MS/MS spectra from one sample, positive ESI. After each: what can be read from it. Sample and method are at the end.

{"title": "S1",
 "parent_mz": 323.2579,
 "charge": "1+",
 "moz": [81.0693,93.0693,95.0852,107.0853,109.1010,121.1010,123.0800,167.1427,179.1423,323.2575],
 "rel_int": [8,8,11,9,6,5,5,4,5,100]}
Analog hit: FA 18:3;O2 | [M+H-H2O]+ | delta +30.0470 | +C2H6. 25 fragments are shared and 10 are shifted. Ion formula C20H35O3+. The scaffold is a hypothesis. tR 15.1 min.
Peak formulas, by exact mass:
- 81.0693: C6H9+
- 93.0693: C7H9+
- 95.0852: C7H11+
- 107.0853: C8H11+
- 109.1010: C8H13+
- 121.1010: C9H13+
- 123.0800: C8H11O+
- 167.1427: C11H19O+
- 179.1423: C12H19O+
- 323.2575: precursor

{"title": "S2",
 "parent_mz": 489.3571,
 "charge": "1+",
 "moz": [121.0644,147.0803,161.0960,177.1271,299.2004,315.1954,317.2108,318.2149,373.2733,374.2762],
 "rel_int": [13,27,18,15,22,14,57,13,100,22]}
Ion formula C30H49O5+; adduct and structure open. tR 15.1 min.
Peak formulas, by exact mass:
- 121.0644: C8H9O+
- 147.0803: C10H11O+
- 161.0960: C11H13O+
- 177.1271: C12H17O+
- 299.2004: C20H27O2+
- 315.1954: C20H27O3+
- 317.2108: C20H29O3+
- 373.2733: C24H37O3+

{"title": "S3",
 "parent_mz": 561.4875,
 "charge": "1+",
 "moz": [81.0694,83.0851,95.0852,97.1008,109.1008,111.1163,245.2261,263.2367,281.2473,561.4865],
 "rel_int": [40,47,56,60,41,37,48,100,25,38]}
Ion formula C36H65O4+; adduct and structure open. Likely class: Fatty Acyls. tR 15.0 min.
Peak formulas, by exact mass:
- 81.0694: C6H9+
- 83.0851: C6H11+
- 95.0852: C7H11+
- 97.1008: C7H13+
- 109.1008: C8H13+
- 111.1163: C8H15+
- 245.2261: C18H29+
- 263.2367: C18H31O+
- 281.2473: C18H33O2+
- 561.4865: precursor

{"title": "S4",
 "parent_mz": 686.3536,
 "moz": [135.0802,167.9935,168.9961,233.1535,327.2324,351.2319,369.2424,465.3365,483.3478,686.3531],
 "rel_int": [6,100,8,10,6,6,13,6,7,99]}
Unknown. tR 15.1 min.

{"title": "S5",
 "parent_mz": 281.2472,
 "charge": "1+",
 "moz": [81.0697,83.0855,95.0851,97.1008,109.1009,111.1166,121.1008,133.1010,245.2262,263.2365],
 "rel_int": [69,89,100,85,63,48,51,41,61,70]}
Ion formula C18H33O2+; adduct and structure open. Likely class: Fatty Acyls. tR 14.9 min.
Peak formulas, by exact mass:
- 81.0697: C6H9+
- 83.0855: C6H11+
- 95.0851: C7H11+
- 97.1008: C7H13+
- 109.1009: C8H13+
- 111.1166: C8H15+
- 121.1008: C9H13+
- 133.1010: C10H13+
- 245.2262: C18H29+ (loss of 2 H2O)
- 263.2365: C18H31O+ (loss of H2O)

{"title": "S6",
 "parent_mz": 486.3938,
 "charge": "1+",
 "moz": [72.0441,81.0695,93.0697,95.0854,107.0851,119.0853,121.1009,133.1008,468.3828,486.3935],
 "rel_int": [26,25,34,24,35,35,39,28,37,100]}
Best ion formula, uncertain: C31H52NO3+. tR 15.0 min.
Peak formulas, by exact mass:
- 72.0441: C3H6NO+
- 81.0695: C6H9+
- 93.0697: C7H9+
- 95.0854: C7H11+
- 107.0851: C8H11+
- 119.0853: C9H11+
- 121.1009: C9H13+
- 133.1008: C10H13+
- 468.3828: C31H50NO2+ (loss of H2O)
- 486.3935: precursor

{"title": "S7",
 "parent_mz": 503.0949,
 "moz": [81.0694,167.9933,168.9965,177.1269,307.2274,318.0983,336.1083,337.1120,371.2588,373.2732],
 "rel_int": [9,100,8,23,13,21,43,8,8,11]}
No confident match or formula. tR 15.2 min.

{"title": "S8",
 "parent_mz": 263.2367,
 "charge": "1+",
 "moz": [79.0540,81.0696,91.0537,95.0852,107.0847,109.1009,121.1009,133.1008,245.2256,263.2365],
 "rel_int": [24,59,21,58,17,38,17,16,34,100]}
Ion formula C18H31O+; adduct and structure open. Likely class: Fatty Acyls. Possibly formed in the source. Co-elutes with S5, which gives this ion as a fragment: possibly formed in the source. tR 15.0 min.
Peak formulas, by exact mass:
- 79.0540: C6H7+
- 81.0696: C6H9+
- 91.0537: C7H7+
- 95.0852: C7H11+
- 107.0847: C8H11+
- 109.1009: C8H13+
- 121.1009: C9H13+
- 133.1008: C10H13+
- 245.2256: C18H29+ (loss of H2O)
- 263.2365: precursor

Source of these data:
Organism or sample type: Burkholderia cenocepacia
Acquired on: impact II
Preparation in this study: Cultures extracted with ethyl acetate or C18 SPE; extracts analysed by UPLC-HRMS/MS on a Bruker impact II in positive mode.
Medium: M9 minimal medium
Method: positive mode, impact II
Strain: J2315
Extract: C18 SPE
Title: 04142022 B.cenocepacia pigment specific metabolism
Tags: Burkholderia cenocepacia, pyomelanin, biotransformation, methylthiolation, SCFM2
